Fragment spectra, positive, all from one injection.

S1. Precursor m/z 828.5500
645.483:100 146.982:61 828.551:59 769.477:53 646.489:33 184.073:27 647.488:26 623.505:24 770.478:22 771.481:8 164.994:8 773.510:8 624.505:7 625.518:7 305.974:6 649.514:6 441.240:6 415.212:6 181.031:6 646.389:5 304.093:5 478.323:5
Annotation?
Composition C46H80NNaO8P+; not identified further. Likely class: Glycerophospholipids. Elutes at 362 s.
Assigned peaks: 146.982 = C2H5NaO4P+ | 305.974 = C10H6NNaO7P+ | 769.477 = C43H71NaO8P+ (C3H9N lost) | 828.551 = C46H80NNaO8P+ (precursor)

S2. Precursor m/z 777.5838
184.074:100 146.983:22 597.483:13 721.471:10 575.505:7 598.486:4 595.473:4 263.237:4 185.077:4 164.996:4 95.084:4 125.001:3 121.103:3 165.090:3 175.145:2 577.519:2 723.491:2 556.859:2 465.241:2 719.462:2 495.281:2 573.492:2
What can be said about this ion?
No annotation. Elutes at 405 s.

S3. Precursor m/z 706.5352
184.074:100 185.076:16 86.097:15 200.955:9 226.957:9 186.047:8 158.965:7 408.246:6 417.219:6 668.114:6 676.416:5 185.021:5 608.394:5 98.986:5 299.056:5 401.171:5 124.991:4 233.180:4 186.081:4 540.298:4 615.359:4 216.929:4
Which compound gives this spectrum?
PC 30:0, C38H76NO8P, [M+H]+; phosphatidylcholine by its class-specific fragments. Elutes at 479 s.
Assigned peaks: 86.097 = C5H12N+ | 98.986 = H4O4P+ | 408.246 = C19H39NO6P+

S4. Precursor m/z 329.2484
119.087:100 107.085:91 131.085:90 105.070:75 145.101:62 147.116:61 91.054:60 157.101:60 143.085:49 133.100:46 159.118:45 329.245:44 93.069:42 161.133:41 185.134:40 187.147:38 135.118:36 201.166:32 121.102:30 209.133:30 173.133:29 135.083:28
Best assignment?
Composition C22H33O2+; not identified further. Elutes at 325 s.
Assigned peaks: 91.054 = C7H7+ | 93.069 = C7H9+ | 105.070 = C8H9+ | 107.085 = C8H11+ | 119.087 = C9H11+ | 121.102 = C9H13+ | 131.085 = C10H11+ (C12H22O2 lost) | 133.100 = C10H13+ (C12H20O2 lost) | 135.118 = C10H15+ (C12H18O2 lost) | 143.085 = C11H11+ (C11H22O2 lost) | 145.101 = C11H13+ (C11H20O2 lost) | 147.116 = C11H15+ (C11H18O2 lost) | 157.101 = C12H13+ (C10H20O2 lost) | 159.118 = C12H15+ (C10H18O2 lost) | 161.133 = C12H17+ (C10H16O2 lost) | 173.133 = C13H17+ (C9H16O2 lost) | 185.134 = C14H17+ (C8H16O2 lost) | 187.147 = C14H19+ (C8H14O2 lost) | 329.245 = C22H33O2+ (precursor)

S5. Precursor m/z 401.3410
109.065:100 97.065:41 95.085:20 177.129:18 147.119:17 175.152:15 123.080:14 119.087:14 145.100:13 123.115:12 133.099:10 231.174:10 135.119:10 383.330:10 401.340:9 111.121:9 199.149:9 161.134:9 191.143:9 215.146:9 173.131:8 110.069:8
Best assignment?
C27H45O2+; most likely C27H44O2 as [M+H]+. No structure assigned. Elutes at 346 s.
Chance of each structure for C27H44O2 [M+H]+: CC(C)CC(O)CC(C)C1CCC2C3CCC4=CC(=O)CCC4(C)C3CCC12C: 23% | 3-oxocholest-4-en-26-ol, CC(CO)CCCC(C)C1CCC2C3CCC4=CC(=O)CCC4(C)C3CCC12C: 8% | CC(CCCC(C)(C)O)C1CCC2C3CC=C4CC(=O)CCC4(C)C3CCC12C: 3% | not listed: 66%
Assigned peaks: 95.085 = C7H11+ | 97.065 = C6H9O+ | 109.065 = C7H9O+ | 119.087 = C9H11+ | 123.080 = C8H11O+ | 123.115 = C9H15+ | 133.099 = C10H13+ | 135.119 = C10H15+ | 145.100 = C11H13+ | 161.134 = C12H17+ | 173.131 = C13H17+ | 177.129 = C12H17O+ | 191.143 = C13H19O+ | 199.149 = C15H19+ | 231.174 = C16H23O+ (C11H22O lost) | 383.330 = C27H43O+ (H2O lost) | 401.340 = C27H45O2+ (precursor)

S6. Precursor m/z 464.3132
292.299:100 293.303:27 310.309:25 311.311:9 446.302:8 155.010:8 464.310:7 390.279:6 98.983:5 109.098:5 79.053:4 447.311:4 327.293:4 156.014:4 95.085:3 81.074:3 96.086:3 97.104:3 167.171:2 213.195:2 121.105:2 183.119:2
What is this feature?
C23H47NO6P+; most likely C23H46NO6P as [M+H]+. No structure assigned. Likely class: Glycerophospholipids. Elutes at 234 s.
Chance of each structure for C23H46NO6P [M+H]+: CCCCCC=CCC=CCCCCCCCCNCCOP(=O)(O)OCC(O)CO (in silico): 14% | not listed: 86%
Assigned peaks: 79.053 = C6H7+ | 98.983 = H4O4P+ | 155.010 = C3H8O5P+ | 292.299 = C20H38N+ (C3H9O6P lost) | 310.309 = C20H40NO+ (C3H7O5P lost) | 390.279 = C20H41NO4P+ (C3H6O2 lost) | 446.302 = C23H45NO5P+ (H2O lost) | 464.310 = C23H47NO6P+ (precursor)

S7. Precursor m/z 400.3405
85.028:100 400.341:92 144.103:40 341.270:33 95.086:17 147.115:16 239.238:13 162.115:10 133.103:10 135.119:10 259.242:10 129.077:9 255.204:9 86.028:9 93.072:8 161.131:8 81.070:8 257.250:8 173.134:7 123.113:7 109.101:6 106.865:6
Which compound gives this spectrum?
Level 3: CAR 16:0 | C23H45NO4 | [M+H]+. Elutes at 234 s.
Assigned peaks: 81.070 = C6H9+ | 85.028 = C4H5O2+ | 95.086 = C7H11+ | 109.101 = C8H13+ | 144.103 = C7H14NO2+ | 147.115 = C11H15+ | 161.131 = C12H17+ | 173.134 = C13H17+ | 239.238 = C16H31O+ (C7H15NO3 lost) | 257.250 = C16H33O2+ (C7H13NO2 lost) | 341.270 = C20H37O4+ (C3H9N lost) | 400.341 = C23H46NO4+ (precursor)

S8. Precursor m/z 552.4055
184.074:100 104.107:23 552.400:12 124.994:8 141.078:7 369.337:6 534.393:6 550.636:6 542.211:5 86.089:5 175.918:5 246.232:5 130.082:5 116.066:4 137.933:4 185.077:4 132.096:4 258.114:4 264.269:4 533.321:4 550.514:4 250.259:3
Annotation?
Lipid: LPC 20:0 (C28H58NO7P, [M+H]+). Elutes at 313 s.
Assigned peaks: 104.107 = C5H14NO+ | 264.269 = C18H34N+ | 369.337 = C23H45O3+ (C5H14NO4P lost) | 534.393 = C28H57NO6P+ (H2O lost) | 552.400 = C28H59NO7P+ (precursor)

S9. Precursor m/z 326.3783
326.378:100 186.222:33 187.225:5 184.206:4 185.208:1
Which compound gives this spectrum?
[M]+ of C22H48N: Didecyl-dimethylammonium, CCCCCCCCCC[N+](C)(C)CCCCCCCCCC, or an isomer much like it. Likely class: Organonitrogen compounds. Elutes at 267 s.
Chance of each structure for C22H48N [M]+: Didecyl-dimethylammonium, CCCCCCCCCC[N+](C)(C)CCCCCCCCCC: 48% | not listed: 52%
Assigned peaks: 184.206 = C12H26N+ (C10H22 lost) | 186.222 = C12H28N+ (C10H20 lost) | 326.378 = C22H48N+ (precursor)

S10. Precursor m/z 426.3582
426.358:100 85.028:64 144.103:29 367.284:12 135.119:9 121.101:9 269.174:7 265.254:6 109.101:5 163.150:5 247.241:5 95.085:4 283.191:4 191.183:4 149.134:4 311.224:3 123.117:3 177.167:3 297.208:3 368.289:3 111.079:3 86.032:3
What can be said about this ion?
Lipid: CAR 18:1 (C25H47NO4, [M+H]+). Elutes at 245 s.
Assigned peaks: 85.028 = C4H5O2+ | 95.085 = C7H11+ | 109.101 = C8H13+ | 111.079 = C7H11O+ | 121.101 = C9H13+ | 123.117 = C9H15+ | 144.103 = C7H14NO2+ | 163.150 = C12H19+ | 247.241 = C18H31+ (C7H17NO4 lost) | 265.254 = C18H33O+ (C7H15NO3 lost) | 269.174 = C15H25O4+ (C10H23N lost) | 283.191 = C16H27O4+ (C9H21N lost) | 297.208 = C17H29O4+ (C8H19N lost) | 311.224 = C18H31O4+ (C7H17N lost) | 367.284 = C22H39O4+ (C3H9N lost) | 426.358 = C25H48NO4+ (precursor)

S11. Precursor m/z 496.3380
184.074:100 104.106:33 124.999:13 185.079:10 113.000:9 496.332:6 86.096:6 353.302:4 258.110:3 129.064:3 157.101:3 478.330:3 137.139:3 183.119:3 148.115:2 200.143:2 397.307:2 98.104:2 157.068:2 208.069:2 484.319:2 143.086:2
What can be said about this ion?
[M+H]+ of LPC 16:0, C24H50NO7P (rule-based lipid annotation). Elutes at 242 s.
Assigned peaks: 86.096 = C5H12N+ | 104.106 = C5H14NO+ | 113.000 = CH6O4P+ | 124.999 = C2H6O4P+

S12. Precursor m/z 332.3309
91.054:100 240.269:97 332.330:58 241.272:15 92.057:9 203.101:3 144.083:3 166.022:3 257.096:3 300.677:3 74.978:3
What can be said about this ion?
[M]+ of C23H42N: Benzyl-dimethyl-tetradecylammonium, CCCCCCCCCCCCCC[N+](C)(C)Cc1ccccc1, or an isomer much like it. Likely class: Benzene and substituted derivatives. Elutes at 245 s.
Chance of each structure for C23H42N [M]+: Benzyl-dimethyl-tetradecylammonium, CCCCCCCCCCCCCC[N+](C)(C)Cc1ccccc1: 96% | not listed: 4%
Assigned peaks: 91.054 = C7H7+ | 240.269 = C16H34N+ (C7H8 lost) | 332.330 = C23H42N+ (precursor)

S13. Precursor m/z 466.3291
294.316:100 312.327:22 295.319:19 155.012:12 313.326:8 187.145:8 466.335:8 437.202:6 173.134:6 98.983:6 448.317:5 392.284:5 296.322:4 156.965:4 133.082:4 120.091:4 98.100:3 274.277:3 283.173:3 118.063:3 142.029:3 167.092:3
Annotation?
C23H49NO6P+; most likely C23H48NO6P as [M+H]+. No structure assigned. Likely class: Glycerophospholipids. Elutes at 268 s.
Chance of each structure for C23H48NO6P [M+H]+: CCCCCCCCC=CCCCCCCCCNCCOP(=O)(O)OCC(O)CO (in silico): 9% | not listed: 91%
Assigned peaks: 98.983 = H4O4P+ | 173.134 = C13H17+ | 294.316 = C20H40N+ (C3H9O6P lost) | 312.327 = C20H42NO+ (C3H7O5P lost) | 448.317 = C23H47NO5P+ (H2O lost)

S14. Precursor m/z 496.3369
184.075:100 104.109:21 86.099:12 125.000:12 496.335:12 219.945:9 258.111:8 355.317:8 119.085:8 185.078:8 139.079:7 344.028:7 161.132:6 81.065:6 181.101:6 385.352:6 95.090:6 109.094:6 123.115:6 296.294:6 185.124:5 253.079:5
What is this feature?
Composition C24H51NO7P+; not identified further. Likely class: Glycerophospholipids. Elutes at 272 s.
Assigned peaks: 104.109 = C5H14NO+ | 119.085 = C9H11+ | 125.000 = C2H6O4P+ | 161.132 = C12H17+ | 181.101 = C14H13+ | 296.294 = C19H38NO+ | 355.317 = C22H43O3+ (C2H8NO4P lost) | 496.335 = C24H51NO7P+ (precursor)

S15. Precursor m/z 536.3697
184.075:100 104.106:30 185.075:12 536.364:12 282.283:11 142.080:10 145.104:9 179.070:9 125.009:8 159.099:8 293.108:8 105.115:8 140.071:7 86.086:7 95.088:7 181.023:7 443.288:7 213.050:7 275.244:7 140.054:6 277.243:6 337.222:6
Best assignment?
Level 3: LPC 19:1 | C27H54NO7P | [M+H]+. Elutes at 251 s.
Assigned peaks: 104.106 = C5H14NO+ | 140.071 = C7H10NO2+ | 179.070 = C10H11O3+ | 213.050 = C6H14O6P+ | 536.364 = C27H55NO7P+ (precursor)

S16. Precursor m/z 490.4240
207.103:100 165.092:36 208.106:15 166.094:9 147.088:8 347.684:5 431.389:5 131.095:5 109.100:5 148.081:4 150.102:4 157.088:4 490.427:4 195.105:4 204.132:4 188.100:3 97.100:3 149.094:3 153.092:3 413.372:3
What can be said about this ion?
Tentative: alpha-TOCHOPHERYL ACETATE (C31H52O3, [M+NH4]+), C(CCC1(C)CCc2c(C)c(OC(C)=O)c(C)c(C)c2O1)C(C)CCCC(C)CCCC(C)C, or a close isomer. Chain, branch and double-bond positions are not determined. Elutes at 450 s.
Assigned peaks: 97.100 = C7H13+ | 149.094 = C10H13O+ | 153.092 = C9H13O2+ | 165.092 = C10H13O2+ | 207.103 = C12H15O3+ | 431.389 = C29H51O2+ (C2H5NO lost) | 490.427 = C31H56NO3+ (precursor)

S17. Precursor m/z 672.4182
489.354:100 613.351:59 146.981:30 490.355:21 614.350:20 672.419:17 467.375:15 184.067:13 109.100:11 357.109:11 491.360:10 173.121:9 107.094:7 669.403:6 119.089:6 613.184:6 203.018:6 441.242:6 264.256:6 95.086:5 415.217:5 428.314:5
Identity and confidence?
[M+Na]+ of PC 25:1;O, C33H64NO9P. Elutes at 292 s.
Assigned peaks: 95.086 = C7H11+ | 146.981 = C2H5NaO4P+ | 613.351 = C30H55NaO9P+ (C3H9N lost) | 672.419 = C33H64NNaO9P+ (precursor)

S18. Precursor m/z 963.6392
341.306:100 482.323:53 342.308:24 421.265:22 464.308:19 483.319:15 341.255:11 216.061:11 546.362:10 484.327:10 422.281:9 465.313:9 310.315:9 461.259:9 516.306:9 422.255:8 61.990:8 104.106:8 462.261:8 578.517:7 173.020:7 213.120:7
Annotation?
Composition C46H97N2O14P2+; not identified further. Likely class: Glycerophospholipids. Elutes at 255 s.
Assigned peaks: 104.106 = C5H14NO+ | 216.061 = C5H15NO6P+

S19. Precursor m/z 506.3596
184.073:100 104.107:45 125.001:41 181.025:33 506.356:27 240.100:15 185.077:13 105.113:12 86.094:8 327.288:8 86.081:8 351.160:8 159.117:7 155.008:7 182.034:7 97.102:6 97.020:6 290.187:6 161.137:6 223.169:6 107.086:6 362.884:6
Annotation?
[M+H]+ of LPC O-18:2, C26H52NO6P. Elutes at 241 s.
Assigned peaks: 97.102 = C7H13+ | 104.107 = C5H14NO+ | 107.086 = C8H11+ | 125.001 = C2H6O4P+ | 155.008 = C3H8O5P+ | 159.117 = C12H15+ | 181.025 = C5H10O5P+ | 184.073 = C5H15NO4P+ | 223.169 = C14H23O2+ | 290.187 = C14H29NO3P+ | 327.288 = C20H39O3+ (C6H14NO3P lost) | 506.356 = C26H53NO6P+ (precursor)

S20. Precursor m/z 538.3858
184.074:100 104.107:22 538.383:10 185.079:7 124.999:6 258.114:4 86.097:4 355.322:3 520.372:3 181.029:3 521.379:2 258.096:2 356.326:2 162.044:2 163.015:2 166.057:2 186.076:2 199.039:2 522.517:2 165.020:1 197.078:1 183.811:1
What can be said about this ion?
lysophosphatidylcholine; LPC 19:0; C27H56NO7P; [M+H]+. Elutes at 279 s.
Assigned peaks: 86.097 = C5H12N+ | 104.107 = C5H14NO+ | 124.999 = C2H6O4P+ | 538.383 = C27H57NO7P+ (precursor)

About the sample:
Sample origin: Mus musculus
MS platform: impact
Material: feces
Genotype: ApoE knockout
Dataset: ApoE-Knockout Mice Hypoxia Antibiotics
